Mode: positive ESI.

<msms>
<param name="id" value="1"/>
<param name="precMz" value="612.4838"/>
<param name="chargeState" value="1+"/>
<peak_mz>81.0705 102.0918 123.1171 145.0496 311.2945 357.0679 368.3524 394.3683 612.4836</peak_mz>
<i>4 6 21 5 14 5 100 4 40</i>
<annotation>"C6H9+" "C5H12NO+" "C9H15+" "C6H9O4+" "C20H39O2+" "" "C23H46NO2+" "C25H48NO2+" "C35H66NO7+ (precursor)"</annotation>
</msms>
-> Ion formula probably C35H66NO7+. Retention 7.8 min.

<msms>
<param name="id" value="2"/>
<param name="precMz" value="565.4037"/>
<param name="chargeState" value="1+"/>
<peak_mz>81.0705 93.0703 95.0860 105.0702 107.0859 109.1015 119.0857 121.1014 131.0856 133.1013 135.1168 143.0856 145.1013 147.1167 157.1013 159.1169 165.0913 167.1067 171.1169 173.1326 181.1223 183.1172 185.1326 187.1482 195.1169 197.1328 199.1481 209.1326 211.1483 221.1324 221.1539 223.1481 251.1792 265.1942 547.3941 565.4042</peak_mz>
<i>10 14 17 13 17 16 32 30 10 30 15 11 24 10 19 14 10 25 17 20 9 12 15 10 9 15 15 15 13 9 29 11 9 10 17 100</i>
<annotation>"C6H9+" "C7H9+" "C7H11+" "C8H9+" "C8H11+" "C8H13+" "C9H11+" "C9H13+" "C10H11+" "C10H13+" "C10H15+" "C11H11+" "C11H13+" "C11H15+" "C12H13+" "C12H15+" "C10H13O2+" "C10H15O2+" "C13H15+" "C13H17+" "C11H17O2+" "C14H15+" "C14H17+" "C14H19+" "C15H15+" "C15H17+" "C15H19+" "C16H17+" "C16H19+" "C17H17+" "C14H21O2+" "C17H19+" "C19H23+" "" "C40H51O+ (H2O lost)" "C40H53O2+ (precursor)"</annotation>
</msms>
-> Ion formula C40H53O2+; adduct and structure open. Likely class: Prenol lipids. Retention 8.1 min.

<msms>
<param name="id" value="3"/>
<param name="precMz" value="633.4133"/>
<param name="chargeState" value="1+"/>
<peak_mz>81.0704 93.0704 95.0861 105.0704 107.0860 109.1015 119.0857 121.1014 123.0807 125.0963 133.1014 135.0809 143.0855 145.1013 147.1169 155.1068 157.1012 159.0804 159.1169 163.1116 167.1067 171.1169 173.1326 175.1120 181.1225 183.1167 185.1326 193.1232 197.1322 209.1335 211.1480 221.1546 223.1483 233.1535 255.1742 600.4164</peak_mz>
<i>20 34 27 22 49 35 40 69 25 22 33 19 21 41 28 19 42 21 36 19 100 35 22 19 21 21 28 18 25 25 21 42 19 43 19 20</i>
<annotation>"C6H9+" "C7H9+" "C7H11+" "C8H9+" "C8H11+" "C8H13+" "C9H11+" "C9H13+" "C8H11O+" "C8H13O+" "C10H13+" "C9H11O+" "C11H11+" "C11H13+" "C11H15+" "C9H15O2+" "C12H13+" "C11H11O+" "C12H15+" "C11H15O+" "C10H15O2+" "C13H15+" "C13H17+" "C12H15O+" "C11H17O2+" "C14H15+" "C14H17+" "C12H17O2+" "C15H17+" "C16H17+" "C16H19+" "C14H21O2+" "C17H19+" "C15H21O2+" "C18H23O+" ""</annotation>
</msms>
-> Ion formula probably C40H57O6+. Retention 8.1 min.

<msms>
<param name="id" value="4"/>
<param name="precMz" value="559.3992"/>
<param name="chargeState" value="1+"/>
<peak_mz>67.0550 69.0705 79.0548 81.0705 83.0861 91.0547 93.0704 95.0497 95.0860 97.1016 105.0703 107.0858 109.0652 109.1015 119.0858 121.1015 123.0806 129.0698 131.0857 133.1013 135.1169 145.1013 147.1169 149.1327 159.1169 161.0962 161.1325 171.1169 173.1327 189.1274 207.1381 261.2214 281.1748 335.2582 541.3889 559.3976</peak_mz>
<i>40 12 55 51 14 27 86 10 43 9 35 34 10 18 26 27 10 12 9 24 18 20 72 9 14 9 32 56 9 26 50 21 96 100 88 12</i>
<annotation>"C5H7+" "C5H9+" "C6H7+" "C6H9+" "C6H11+" "C7H7+" "C7H9+" "C6H7O+" "C7H11+" "C7H13+" "C8H9+" "C8H11+" "C7H9O+" "C8H13+" "C9H11+" "C9H13+" "C8H11O+" "C10H9+" "C10H11+" "C10H13+" "C10H15+" "C11H13+" "C11H15+" "C11H17+" "C12H15+" "C11H13O+" "C12H17+" "C13H15+" "C13H17+" "C13H17O+" "C13H19O2+" "C18H29O+" "C16H25O4+" "C21H35O3+" "C34H53O5+ (H2O lost)" "C34H55O6+ (precursor)"</annotation>
</msms>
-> Ion formula probably C34H55O6+. Retention 8.4 min.

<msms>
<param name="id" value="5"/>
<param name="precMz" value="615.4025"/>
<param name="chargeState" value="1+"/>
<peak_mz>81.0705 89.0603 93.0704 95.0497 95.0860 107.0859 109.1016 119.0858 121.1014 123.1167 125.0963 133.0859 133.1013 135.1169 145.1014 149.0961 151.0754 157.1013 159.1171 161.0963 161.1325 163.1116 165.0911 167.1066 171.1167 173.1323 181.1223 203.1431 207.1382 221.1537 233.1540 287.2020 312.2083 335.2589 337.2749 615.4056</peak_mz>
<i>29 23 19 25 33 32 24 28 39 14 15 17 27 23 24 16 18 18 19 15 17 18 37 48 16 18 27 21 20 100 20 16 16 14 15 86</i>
<annotation>"C6H9+" "" "C7H9+" "C6H7O+" "C7H11+" "C8H11+" "C8H13+" "C9H11+" "C9H13+" "C9H15+" "C8H13O+" "" "C10H13+" "C10H15+" "C11H13+" "C10H13O+" "C9H11O2+" "C12H13+" "C12H15+" "C11H13O+" "C12H17+" "C11H15O+" "C10H13O2+" "C10H15O2+" "C13H15+" "C13H17+" "C11H17O2+" "C14H19O+" "C13H19O2+" "C14H21O2+" "C15H21O2+" "C19H27O2+" "C21H28O2+•" "C21H35O3+" "C21H37O3+" "C33H60O8P+ (precursor)"</annotation>
</msms>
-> Formula only (level 4): C33H59O8P, [M+H]+. Retention 8.1 min.

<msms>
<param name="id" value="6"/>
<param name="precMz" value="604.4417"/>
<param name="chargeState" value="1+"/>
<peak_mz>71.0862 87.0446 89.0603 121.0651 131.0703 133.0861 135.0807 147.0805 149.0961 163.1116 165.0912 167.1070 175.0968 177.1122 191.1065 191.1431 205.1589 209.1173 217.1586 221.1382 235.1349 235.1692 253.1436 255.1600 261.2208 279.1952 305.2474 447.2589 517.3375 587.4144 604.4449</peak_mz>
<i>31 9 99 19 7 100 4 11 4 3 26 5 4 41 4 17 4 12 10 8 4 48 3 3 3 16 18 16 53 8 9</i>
<annotation>"C5H11+" "C4H7O2+" "" "C8H9O+" "C6H11O3+" "" "" "C10H11O+" "C10H13O+" "" "C10H13O2+" "C10H15O2+" "" "" "" "C13H19O+" "" "C12H17O3+" "C15H21O+" "" "" "C15H23O2+" "" "" "" "C17H27O3+" "C20H33O2+" "C22H39O9+" "C27H49O9+ (C5H13N lost)" "" "C32H62NO9+ (precursor)"</annotation>
</msms>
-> C32H62NO9+; most likely C32H58O9 as [M+NH4]+. No structure assigned. Likely class: Benzene and substituted derivatives. Retention 7.7 min.
Structure candidates for C32H58O9 [M+NH4]+, most likely first: 18% CCC(C)(C)c1ccc(OCCOCCOCCOCCOCCOCCOCCOCCO)c(C(C)(C)CC)c1 (in silico); 82% not listed

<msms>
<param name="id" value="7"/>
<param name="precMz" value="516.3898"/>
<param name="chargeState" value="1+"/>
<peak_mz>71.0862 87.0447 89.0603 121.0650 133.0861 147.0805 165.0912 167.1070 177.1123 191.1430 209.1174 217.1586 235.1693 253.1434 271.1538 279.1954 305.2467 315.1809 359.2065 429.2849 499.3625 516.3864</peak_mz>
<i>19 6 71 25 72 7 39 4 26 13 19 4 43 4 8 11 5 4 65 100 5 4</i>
<annotation>"C5H11+" "C4H7O2+" "" "C8H9O+" "" "C10H11O+" "C10H13O2+" "" "" "C13H19O+" "C12H17O3+" "" "C15H23O2+" "" "C14H23O5+" "C17H27O3+" "" "C16H27O6+" "C18H31O7+" "C23H41O7+ (C5H13N lost)" "C28H51O7+ (NH3 lost)" "C28H54NO7+ (precursor)"</annotation>
</msms>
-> Ion formula C28H54NO7+; adduct and structure open. Likely class: Benzene and substituted derivatives. Retention 7.7 min.

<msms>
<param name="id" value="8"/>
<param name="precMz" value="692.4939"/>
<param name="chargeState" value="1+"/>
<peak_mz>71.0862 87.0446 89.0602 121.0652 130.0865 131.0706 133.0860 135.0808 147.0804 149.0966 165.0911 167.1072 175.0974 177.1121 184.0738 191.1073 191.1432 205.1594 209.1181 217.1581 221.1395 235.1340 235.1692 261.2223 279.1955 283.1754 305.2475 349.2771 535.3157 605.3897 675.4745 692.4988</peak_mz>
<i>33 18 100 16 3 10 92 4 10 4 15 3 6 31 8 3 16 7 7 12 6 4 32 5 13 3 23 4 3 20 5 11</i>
<annotation>"C5H11+" "C4H7O2+" "C4H9O2+" "C8H9O+" "" "C6H11O3+" "C6H13O3+" "C9H11O+" "C10H11O+" "" "C10H13O2+" "" "C8H15O4+" "C8H17O4+" "" "" "C13H19O+" "C14H21O+" "C12H17O3+" "C15H21O+" "C10H21O5+" "C14H19O3+" "C15H23O2+" "C18H29O+" "C17H27O3+" "" "C20H33O2+" "" "" "C31H57O11+ (C5H13N lost)" "" "C36H70NO11+ (precursor)"</annotation>
</msms>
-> C36H70NO11+; most likely C36H66O11 as [M+NH4]+. No structure assigned. Retention 7.6 min.
Structure candidates for C36H66O11 [M+NH4]+, most likely first: 15% CCC(C)(C)c1ccc(OCCOCCOCCOCCOCCOCCOCCOCCOCCOCCO)c(C(C)(C)CC)c1 (in silico); 6% CCCCCc1ccc(OCCOCCOCCOCCOCCOCCOCCOCCOCCOCCO)c(CCCCC)c1; 79% not listed

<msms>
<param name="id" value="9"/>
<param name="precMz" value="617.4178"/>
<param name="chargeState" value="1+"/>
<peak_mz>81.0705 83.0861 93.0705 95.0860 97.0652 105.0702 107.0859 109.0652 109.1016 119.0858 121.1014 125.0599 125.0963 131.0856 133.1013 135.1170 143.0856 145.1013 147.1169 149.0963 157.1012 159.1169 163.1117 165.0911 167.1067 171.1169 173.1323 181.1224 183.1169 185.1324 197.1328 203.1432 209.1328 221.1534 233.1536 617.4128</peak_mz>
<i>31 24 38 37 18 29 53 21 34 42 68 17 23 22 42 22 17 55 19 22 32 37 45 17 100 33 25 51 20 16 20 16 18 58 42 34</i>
<annotation>"" "" "C7H9+" "C7H11+" "" "C8H9+" "C8H11+" "" "C8H13+" "C9H11+" "C9H13+" "C7H9O2+" "" "C10H11+" "C10H13+" "C10H15+" "C11H11+" "C11H13+" "C11H15+" "" "C12H13+" "C12H15+" "C11H15O+" "C10H13O2+" "C10H15O2+" "C13H15+" "C13H17+" "" "C14H15+" "C14H17+" "C15H17+" "C14H19O+" "C16H17+" "C14H21O2+" "C15H21O2+" ""</annotation>
</msms>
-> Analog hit: Antheraxanthin | CC(C=CC=C(C)C=CC1=C(C)CC(O)CC1(C)C)=CC=CC=C(C)C=CC=C(C)C=CC12OC1(C)CC(O)CC2(C)C | [M+H]+ | delta +31.9898 | +O2. (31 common, 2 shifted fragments) Ion C40H57O5+, neutral C40H56O5. Treat the relationship as a lead only. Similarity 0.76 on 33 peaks. Retention 8.2 min.

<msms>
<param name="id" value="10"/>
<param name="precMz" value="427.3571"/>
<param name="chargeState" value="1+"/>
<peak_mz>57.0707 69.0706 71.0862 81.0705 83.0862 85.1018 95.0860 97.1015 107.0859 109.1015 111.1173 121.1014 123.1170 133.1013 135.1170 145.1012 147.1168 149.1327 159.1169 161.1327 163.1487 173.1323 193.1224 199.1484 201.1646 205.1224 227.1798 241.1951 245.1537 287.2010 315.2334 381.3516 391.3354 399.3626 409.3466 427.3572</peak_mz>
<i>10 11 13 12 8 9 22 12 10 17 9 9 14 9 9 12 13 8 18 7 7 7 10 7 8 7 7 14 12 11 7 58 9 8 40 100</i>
<annotation>"C4H9+" "C5H9+" "C5H11+" "C6H9+" "C6H11+" "C6H13+" "C7H11+" "C7H13+" "C8H11+" "C8H13+" "C8H15+" "C9H13+" "C9H15+" "C10H13+" "C10H15+" "C11H13+" "C11H15+" "C11H17+" "C12H15+" "C12H17+" "C12H19+" "C13H17+" "C12H17O2+" "C15H19+" "C15H21+" "C13H17O2+" "C17H23+" "C18H25+" "C16H21O2+" "C19H27O2+" "" "C28H45+ (CH2O2 lost)" "C29H43+ (2 H2O lost)" "C28H47O+ (CO lost)" "C29H45O+ (H2O lost)" "C29H47O2+ (precursor)"</annotation>
</msms>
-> Ion formula C29H47O2+; adduct and structure open. Retention 8.0 min.

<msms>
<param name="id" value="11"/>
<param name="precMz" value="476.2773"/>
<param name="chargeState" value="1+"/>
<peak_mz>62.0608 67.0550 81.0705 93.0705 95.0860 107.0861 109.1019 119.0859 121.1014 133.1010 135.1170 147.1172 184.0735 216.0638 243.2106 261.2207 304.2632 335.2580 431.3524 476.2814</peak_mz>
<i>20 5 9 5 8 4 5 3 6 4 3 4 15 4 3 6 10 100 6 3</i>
<annotation>"C2H8NO+" "C5H7+" "C6H9+" "C7H9+" "C7H11+" "C8H11+" "C8H13+" "" "C9H13+" "" "" "" "C5H15NO4P+" "C5H15NO6P+" "" "" "C20H34NO+" "C21H35O3+" "" "C23H43NO7P+ (precursor)"</annotation>
</msms>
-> Ion formula C23H43NO7P+; adduct and structure open. Likely class: Glycerophospholipids. Retention 7.6 min.

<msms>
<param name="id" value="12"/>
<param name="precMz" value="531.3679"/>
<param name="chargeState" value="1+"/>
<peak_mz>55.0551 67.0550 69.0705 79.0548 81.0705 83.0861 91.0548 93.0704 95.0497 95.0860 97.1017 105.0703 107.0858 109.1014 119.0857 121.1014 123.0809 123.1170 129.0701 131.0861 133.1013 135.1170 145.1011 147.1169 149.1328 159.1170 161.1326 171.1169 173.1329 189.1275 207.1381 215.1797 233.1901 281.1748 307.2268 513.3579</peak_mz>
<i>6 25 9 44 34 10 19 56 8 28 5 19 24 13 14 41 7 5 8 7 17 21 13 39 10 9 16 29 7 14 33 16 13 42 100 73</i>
<annotation>"C4H7+" "C5H7+" "C5H9+" "C6H7+" "C6H9+" "C6H11+" "C7H7+" "C7H9+" "C6H7O+" "C7H11+" "C7H13+" "C8H9+" "C8H11+" "C8H13+" "C9H11+" "C9H13+" "C8H11O+" "C9H15+" "C10H9+" "C10H11+" "C10H13+" "C10H15+" "C11H13+" "C11H15+" "C11H17+" "C12H15+" "C12H17+" "C13H15+" "C13H17+" "C13H17O+" "C13H19O2+" "C16H23+" "C16H25O+" "C16H25O4+" "C19H31O3+" "C32H49O5+ (H2O lost)"</annotation>
</msms>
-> Ion formula C32H51O6+; adduct and structure open. Retention 8.4 min.

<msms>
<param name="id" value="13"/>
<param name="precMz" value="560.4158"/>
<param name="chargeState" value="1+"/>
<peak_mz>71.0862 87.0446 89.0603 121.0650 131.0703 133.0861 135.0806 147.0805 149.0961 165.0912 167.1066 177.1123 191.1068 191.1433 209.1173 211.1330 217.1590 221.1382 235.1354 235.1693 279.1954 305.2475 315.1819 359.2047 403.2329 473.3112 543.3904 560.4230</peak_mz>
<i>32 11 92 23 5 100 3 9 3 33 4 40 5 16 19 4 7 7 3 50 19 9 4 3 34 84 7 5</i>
<annotation>"C5H11+" "C4H7O2+" "" "C8H9O+" "C6H11O3+" "" "" "C10H11O+" "" "C10H13O2+" "" "" "C12H15O2+" "C13H19O+" "C12H17O3+" "C12H19O3+" "C15H21O+" "" "" "C15H23O2+" "C17H27O3+" "C20H33O2+" "" "" "C20H35O8+" "C25H45O8+ (C5H13N lost)" "C30H55O8+ (NH3 lost)" "C30H58NO8+ (precursor)"</annotation>
</msms>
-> C30H58NO8+; most likely C30H54O8 as [M+NH4]+. No structure assigned. Likely class: Benzene and substituted derivatives. Retention 7.7 min.
Structure candidates for C30H54O8 [M+NH4]+, most likely first: 18% CCC(C)(C)c1ccc(OCCOCCOCCOCCOCCOCCOCCO)c(C(C)(C)CC)c1 (in silico); 82% not listed

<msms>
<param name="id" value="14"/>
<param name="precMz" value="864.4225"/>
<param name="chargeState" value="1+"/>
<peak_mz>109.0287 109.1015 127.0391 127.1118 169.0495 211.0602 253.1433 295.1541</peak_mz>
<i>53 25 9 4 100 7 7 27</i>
<annotation>"C6H5O2+" "C8H13+" "C6H7O3+" "C8H15O+" "C8H9O4+" "C10H11O5+" "C14H21O4+" "C16H23O5+"</annotation>
</msms>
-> C40H66NO19+; most likely C40H62O19 as [M+NH4]+. No structure assigned. Likely class: Saccharolipids. Retention 8.2 min.

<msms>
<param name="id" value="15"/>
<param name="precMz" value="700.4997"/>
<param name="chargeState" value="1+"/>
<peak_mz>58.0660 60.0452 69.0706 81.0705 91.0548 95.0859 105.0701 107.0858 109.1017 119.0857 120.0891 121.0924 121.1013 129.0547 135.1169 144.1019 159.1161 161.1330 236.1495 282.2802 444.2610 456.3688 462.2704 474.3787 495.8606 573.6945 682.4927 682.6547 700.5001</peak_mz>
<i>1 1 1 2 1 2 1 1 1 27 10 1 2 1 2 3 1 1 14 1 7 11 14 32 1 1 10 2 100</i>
<annotation>"" "C2H6NO+" "" "C6H9+" "C7H7+" "C7H11+" "" "C8H11+" "C8H13+" "C9H11+" "" "" "C9H13+" "C6H9O3+" "C10H15+" "C7H14NO2+" "" "" "C10H22NO5+" "" "C22H38NO8+" "C26H50NO5+" "C22H40NO9+" "C26H52NO6+" "" "" "" "" "C38H70NO10+ (precursor)"</annotation>
</msms>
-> Formula C38H69NO10 ([M+H]+), rings plus double bonds: 5. No structure assigned. Retention 8.3 min.

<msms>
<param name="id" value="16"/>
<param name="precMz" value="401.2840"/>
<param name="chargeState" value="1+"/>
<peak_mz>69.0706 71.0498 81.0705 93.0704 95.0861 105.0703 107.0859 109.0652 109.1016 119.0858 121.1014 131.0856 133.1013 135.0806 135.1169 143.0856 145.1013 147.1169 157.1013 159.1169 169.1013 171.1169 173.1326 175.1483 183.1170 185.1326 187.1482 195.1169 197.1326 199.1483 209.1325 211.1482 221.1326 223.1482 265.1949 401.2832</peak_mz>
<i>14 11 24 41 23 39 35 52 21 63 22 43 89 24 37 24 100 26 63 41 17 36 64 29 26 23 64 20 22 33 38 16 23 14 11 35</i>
<annotation>"C5H9+" "C4H7O+" "C6H9+" "C7H9+" "C7H11+" "C8H9+" "C8H11+" "C7H9O+" "C8H13+" "C9H11+" "C9H13+" "C10H11+" "C10H13+" "C9H11O+" "C10H15+" "C11H11+" "C11H13+" "C11H15+" "C12H13+" "C12H15+" "C13H13+" "C13H15+" "C13H17+" "C13H19+" "C14H15+" "C14H17+" "C14H19+" "C15H15+" "C15H17+" "C15H19+" "C16H17+" "C16H19+" "C17H17+" "C17H19+" "C20H25+" "C29H37O+ (precursor)"</annotation>
</msms>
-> Precursor ion composition C29H37O+; no structure assigned. Retention 7.9 min.

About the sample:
Organism listed for the study: Viridiplantae
Mass spectrometer: Orbitrap Fusion
Setting: botanical garden, adult live plants
Title: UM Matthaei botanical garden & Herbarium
Tags: Plant peptides
Accession: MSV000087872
